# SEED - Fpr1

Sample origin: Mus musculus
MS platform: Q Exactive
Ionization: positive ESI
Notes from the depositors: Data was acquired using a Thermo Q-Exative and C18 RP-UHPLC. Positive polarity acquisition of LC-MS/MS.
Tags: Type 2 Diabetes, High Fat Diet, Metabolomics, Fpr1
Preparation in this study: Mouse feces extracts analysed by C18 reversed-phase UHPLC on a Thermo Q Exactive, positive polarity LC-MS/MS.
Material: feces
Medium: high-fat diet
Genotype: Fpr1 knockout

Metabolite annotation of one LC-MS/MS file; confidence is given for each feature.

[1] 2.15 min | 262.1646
strong (>30%): 184.133 [C10H18NO2+ loss of C2H6O3] 116.071 [C5H10NO2+] 120.081 [C8H10N+] 262.164 [C12H24NO5+ (precursor)]
medium (5-30%): 70.065 [C4H8N+] 226.144 [C12H20NO3+ loss of 2 H2O] 136.075 [C8H10NO+] 182.154 [C11H20NO+ loss of CH4O4] 90.977 88.039 [C3H6NO2+]
Annotation: C12H24NO5+; most likely C12H23NO5 as [M+H]+. No structure assigned.

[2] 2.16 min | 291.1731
strong (>30%): 132.084 [C6H14NS+] 84.081 [C5H10N+]
medium (5-30%): 291.173 [C13H27N2O3S+ (precursor)]
weak (<5%): 61.011 133.088 140.068 232.927 86.097 84.960 161.061
Annotation: C13H27N2O3S+; most likely C13H26N2O3S as [M+H]+. No structure assigned. Likely class: Carboxylic acids and derivatives.

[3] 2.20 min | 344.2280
strong (>30%): 89.060 [C4H9O2+] 133.086 [C6H13O3+]
medium (5-30%): 327.200 72.081 177.112 [C8H17O4+] 86.096
weak (<5%): 116.071 280.129 227.877 293.879
Annotation: Best structure, with high confidence: heptaethylene glycol, OCCOCCOCCOCCOCCOCCOCCO (C14H30O8, [M+NH4]+). Likely class: Organooxygen compounds.
Ranked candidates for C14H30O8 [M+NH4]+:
  heptaethylene glycol, OCCOCCOCCOCCOCCOCCOCCO (93%)
  not listed (7%)

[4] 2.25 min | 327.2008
strong (>30%): 89.060 [C4H9O2+] 133.086 [C6H13O3+]
medium (5-30%): 116.070 70.066 177.111 [C8H17O4+]
weak (<5%): 196.947 131.098
Annotation: Best structure, with high confidence: heptaethylene glycol, OCCOCCOCCOCCOCCOCCOCCO (C14H30O8, [M+H]+). Likely class: Organooxygen compounds.
Ranked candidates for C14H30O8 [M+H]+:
  heptaethylene glycol, OCCOCCOCCOCCOCCOCCOCCO (97%)
  not listed (3%)

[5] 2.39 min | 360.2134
strong (>30%): 72.081 [C4H10N+] 201.123 [C9H17N2O3+] 86.096 [C5H12N+] 229.118 [C10H17N2O4+]
medium (5-30%): 243.133 102.055 [C4H8NO2+] 70.065 [C4H8N+] 132.102 [C6H14NO2+] 140.100
Annotation: C16H30N3O6+; most likely C16H29N3O6 as [M+H]+. No structure assigned.

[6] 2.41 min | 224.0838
strong (>30%): 207.057 [C12H12ClO+ loss of NH3] 125.015 [C7H6Cl+ loss of C5H9NO] 179.062 [C11H12Cl+ loss of CH3NO]
medium (5-30%): 224.084 [C12H15ClNO+ (precursor)] 163.031 [C10H8Cl+ loss of C2H7NO] 189.047 [C12H10Cl+ loss of H2O + NH3] 206.073 [C12H13ClN+ loss of H2O] 208.061 67.055 [C5H7+]
weak (<5%): 165.010 [C9H6ClO+ loss of C3H9N]
Annotation: Tentative: Norketamine (C12H14ClNO, [M+H]+), NC1(c2ccccc2Cl)CCCCC1=O, or a close isomer. (Benzenoids / Benzene and substituted derivatives)

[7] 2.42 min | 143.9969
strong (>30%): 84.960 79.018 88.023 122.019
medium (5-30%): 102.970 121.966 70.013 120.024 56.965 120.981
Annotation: No annotation.

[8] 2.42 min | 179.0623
strong (>30%): 125.015 [C7H6Cl+ loss of C4H6] 119.049 179.062 [C11H12Cl+ (precursor)]
medium (5-30%): 56.965 58.066 155.975 91.054 [C7H7+ loss of C4H5Cl] 116.002 120.053 97.991
Annotation: Ion formula C11H12Cl+; adduct and structure open. May be an in-source fragment.

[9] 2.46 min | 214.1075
strong (>30%): 165.055 [C9H9O3+ loss of CH7NO] 155.070 [C8H11O3+ loss of C2H5NO] 196.097 [C10H14NO3+ loss of H2O] 154.087 [C8H12NO2+ loss of C2H4O2] 136.076 [C8H10NO+ loss of C2H6O3]
medium (5-30%): 149.940 168.102 [C9H14NO2+ loss of CH2O2] 131.930 84.960 88.076 [C4H10NO+]
Annotation: Ion formula C10H16NO4+; adduct and structure open.

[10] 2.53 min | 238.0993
strong (>30%): 238.099 [C13H17ClNO+ (precursor)] 125.015 [C7H6Cl+ chlorobenzyl] 220.089 [C13H15ClN+ loss of H2O] 179.062 [C11H12Cl+ loss of C2H5NO] 207.057 [C12H12ClO+ loss of CH5N]
medium (5-30%): 163.031 [C10H8Cl+ loss of C3H9NO] 189.047 [C12H10Cl+ loss of CH7NO] 67.055 [C5H7+] 152.026 [C8H7ClN+ loss of C5H10O] 221.092
Annotation: Neutral formula C13H16ClNO ([M+H]+); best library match Ketamine, SMILES CNC1(c2ccccc2Cl)CCCCC1=O. Belongs to Benzene and substituted derivatives.

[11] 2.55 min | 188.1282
strong (>30%): 170.118 [C9H16NO2+ loss of H2O] 138.091 [C8H12NO+ loss of CH6O2] 110.097 [C7H12N+ loss of C2H6O3]
medium (5-30%): 156.102 [C8H14NO2+ loss of CH4O] 125.096 [C8H13O+ loss of CH5NO2] 107.086 [C8H11+ loss of CH7NO3] 97.101 [C7H13+ loss of C2H5NO3] 135.080 [C9H11O+ loss of 2 H2O + NH3] 83.086 [C6H11+] 142.123 [C8H16NO+ loss of CH2O2]
Annotation: C9H18NO3+; most likely C9H17NO3 as [M+H]+. No structure assigned.

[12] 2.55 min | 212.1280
strong (>30%): 124.076 [C7H10NO+ loss of C4H8O2] 138.091 [C8H12NO+ loss of C3H6O2] 194.117 [C11H16NO2+ loss of H2O] 88.953 212.128 [C11H18NO3+ (precursor)]
medium (5-30%): 166.123 [C10H16NO+ loss of CH2O2] 86.097 [C5H12N+] 88.076 [C4H10NO+] 70.065 [C4H8N+] 84.960
Annotation: Ion formula C11H18NO3+; adduct and structure open.

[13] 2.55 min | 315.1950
strong (>30%): 149.060 [C9H9O2+] 232.928
medium (5-30%): 297.185 [C20H25O2+ loss of H2O] 105.033 [C7H5O+] 269.191 142.123 315.195 [C20H27O3+ (precursor)] 250.939 161.096 [C11H13O+] 251.179 [C19H23+ loss of CH2O2 + H2O]
Annotation: Ion formula C20H27O3+; adduct and structure open.

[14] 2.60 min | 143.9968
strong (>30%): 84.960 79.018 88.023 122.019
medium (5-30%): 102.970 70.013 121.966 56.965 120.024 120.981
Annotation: Unknown.

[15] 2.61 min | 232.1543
strong (>30%): 214.144 [C11H20NO3+ loss of H2O] 87.044 [C4H7O2+] 196.133 [C11H18NO2+ loss of 2 H2O] 172.097 [C8H14NO3+ loss of C3H8O]
medium (5-30%): 62.060 [C2H8NO+] 208.955 204.933 84.960 226.966 125.096 [C8H13O+]
Annotation: Ion formula C11H22NO4+; adduct and structure open.

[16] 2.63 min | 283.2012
strong (>30%): 84.081 [C5H10N+] 82.065 [C5H8N+] 283.200 [C15H27N2O3+ (precursor)] 237.196 [C14H25N2O+ loss of CH2O2] 219.186 [C14H23N2+ loss of CH2O2 + H2O]
medium (5-30%): 130.086 [C6H12NO2+] 242.071 89.060
weak (<5%): 154.123 [C9H16NO+] 116.917
Annotation: Ion formula C15H27N2O3+; adduct and structure open. Likely class: Carboxylic acids and derivatives.

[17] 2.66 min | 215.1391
strong (>30%): 154.123 [C9H16NO+ loss of CH3NO2] 172.133 [C9H18NO2+ loss of HNCO]
medium (5-30%): 137.096 [C9H13O+ loss of CH6N2O2] 157.026 109.101 [C8H13+] 56.050 [C3H6N+] 155.126 67.055 [C5H7+] 119.086 [C9H11+ loss of CH8N2O3] 95.086 [C7H11+]
Annotation: C10H19N2O3+; most likely C10H18N2O3 as [M+H]+. No structure assigned.
Ranked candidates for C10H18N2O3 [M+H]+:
  Dethiobiotin, CC1NC(=O)NC1CCCCCC(=O)O (13%)
  not listed (87%)

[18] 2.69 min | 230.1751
strong (>30%): 184.170 [C11H22NO+ loss of CH2O2]
medium (5-30%): 121.101 [C9H13+] 99.080 [C6H11O+] 167.107 [C10H15O2+ loss of C2H9NO] 83.086 [C6H11+] 149.096 [C10H13O+ loss of C2H11NO2] 111.080 [C7H11O+] 55.055 [C4H7+] 166.159 [C11H20N+ loss of CH2O2 + H2O] 139.112 [C9H15O+ loss of C3H9NO2]
Annotation: C12H24NO3+; most likely C12H23NO3 as [M+H]+. No structure assigned.

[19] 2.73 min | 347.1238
strong (>30%): 347.124 [C17H19N2O6+ (precursor)]
medium (5-30%): 301.118 [C16H17N2O4+ loss of CH2O2] 287.102 [C15H15N2O4+ loss of C2H4O2] 241.098 [C14H13N2O2+] 226.087 [C14H12NO2+] 138.055 [C7H8NO2+] 166.050 [C8H8NO3+] 269.092 [C15H13N2O3+ loss of C2H6O3] 268.096 [C16H14NO3+ loss of CH5NO3] 329.112 [C17H17N2O5+ loss of H2O]
Annotation: C17H19N2O6+; most likely C17H18N2O6 as [M+H]+. No structure assigned.

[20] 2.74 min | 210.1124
strong (>30%): 124.076 [C7H10NO+ loss of C4H6O2] 164.107 [C10H14NO+ loss of CH2O2] 210.113 [C11H16NO3+ (precursor)] 192.102 [C11H14NO2+ loss of H2O]
medium (5-30%): 84.960 144.961 95.085 [C7H11+] 186.965 80.948 116.966
Annotation: Ion formula C11H16NO3+; adduct and structure open.

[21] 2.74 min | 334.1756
strong (>30%): 221.092 [C11H13N2O3+] 175.087 [C10H11N2O+] 86.097 [C5H12N+]
medium (5-30%): 203.081 [C11H11N2O2+] 158.061 [C10H8NO+] 159.092 [C10H11N2+] 215.127 [C11H19O4+]
weak (<5%): 130.065 [C9H8N+] 303.808 70.066
Annotation: C17H24N3O4+; most likely C17H23N3O4 as [M+H]+. No structure assigned. Likely class: Carboxylic acids and derivatives.
Ranked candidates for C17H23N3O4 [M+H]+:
  CC(C)CC(N)C(=O)NC(CC1C(=O)Nc2ccccc21)C(=O)O (in silico) (11%)
  not listed (89%)

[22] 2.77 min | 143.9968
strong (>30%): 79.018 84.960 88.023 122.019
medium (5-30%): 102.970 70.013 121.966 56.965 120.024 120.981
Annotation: Unassigned.

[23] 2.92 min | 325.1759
strong (>30%): 126.091 [C7H12NO+]
medium (5-30%): 83.086 [C6H11+] 55.055 [C4H7+] 182.081 [C9H12NO3+] 165.055 [C9H9O3+] 136.076 [C8H10NO+] 164.071 [C9H10NO2+] 200.092 [C9H14NO4+]
weak (<5%): 137.060 [C8H9O2+] 183.066
Annotation: Tentative composition C16H25N2O5+.

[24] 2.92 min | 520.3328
strong (>30%): 89.060 [C4H9O2+] 133.086 [C6H13O3+]
medium (5-30%): 177.112 [C8H17O4+] 140.068 87.044 [C4H7O2+]
weak (<5%): 107.070 70.065 134.090 90.063 131.070 [C6H11O3+]
Annotation: [M+NH4]+, C22H46O12, O(CCOCCOCCOCCO)CCOCCOCCOCCOCCOCCOCCO, undecaethylene glycol [level 2]. Compound class: Organooxygen compounds.

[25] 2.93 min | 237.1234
strong (>30%): 124.076 [C7H10NO+]
medium (5-30%): 112.039 [C5H6NO2+] 126.091 [C7H12NO+] 213.922 55.935
weak (<5%): 207.057 138.091 [C8H12NO+ loss of C4H5NO2] 90.977 125.016 84.044
Annotation: Ion formula C12H17N2O3+; adduct and structure open.

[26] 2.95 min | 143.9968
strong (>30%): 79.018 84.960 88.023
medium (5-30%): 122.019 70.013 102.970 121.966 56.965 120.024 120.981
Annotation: No confident match or formula.

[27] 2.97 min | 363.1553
strong (>30%): 194.081 [C10H12NO3+] 166.086 [C9H12NO2+] 152.071 [C8H10NO2+]
medium (5-30%): 363.155 [C18H23N2O6+ (precursor)] 275.139 [C15H19N2O3+ loss of C3H4O3] 303.134 [C16H19N2O4+ loss of C2H4O2] 345.144 [C18H21N2O5+ loss of H2O] 124.076 [C7H10NO+] 195.085 317.150 [C17H21N2O4+ loss of CH2O2]
Annotation: Tentative composition C18H23N2O6+.

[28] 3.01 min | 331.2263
strong (>30%): 149.060 [C9H9O2+]
medium (5-30%): 106.065 138.038 331.227 [C21H31O3+ (precursor)] 123.044 [C7H7O2+] 313.217 [C21H29O2+ loss of H2O] 308.901 185.134 81.070 [C6H9+] 295.205 [C21H27O+ loss of 2 H2O]
Annotation: Ion formula C21H31O3+; adduct and structure open.

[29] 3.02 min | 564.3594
strong (>30%): 89.060 [C4H9O2+] 133.086 [C6H13O3+]
medium (5-30%): 177.112 [C8H17O4+] 87.044 [C4H7O2+]
weak (<5%): 547.330 134.089 131.071 [C6H11O3+] 140.068 265.002 299.909
Annotation: Level 3: C24H50O13 | [M+NH4]+ | dodecaethylene glycol or isomer | OCCOCCOCCOCCOCCOCCOCCOCCOCCOCCOCCOCCO. Compound class: Organic oxygen compounds / Organooxygen compounds.

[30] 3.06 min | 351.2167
strong (>30%): 297.184 [C20H25O2+ loss of 3 H2O] 269.190 [C19H25O+ loss of CH6O4] 251.180 [C19H23+] 149.096 [C10H13O+] 315.195 [C20H27O3+ loss of 2 H2O]
medium (5-30%): 208.108 333.207 [C20H29O4+ loss of H2O] 159.117 [C12H15+] 287.200 [C19H27O2+ loss of CH2O2 + H2O] 145.102 [C11H13+]
Annotation: C20H31O5+; most likely C20H30O5 as [M+H]+. No structure assigned.
Ranked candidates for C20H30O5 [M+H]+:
  CC12CCC(O)CC1=CCC1C2C(O)CC2(C)C1CCC2(O)C(=O)O (13%)
  not listed (87%)
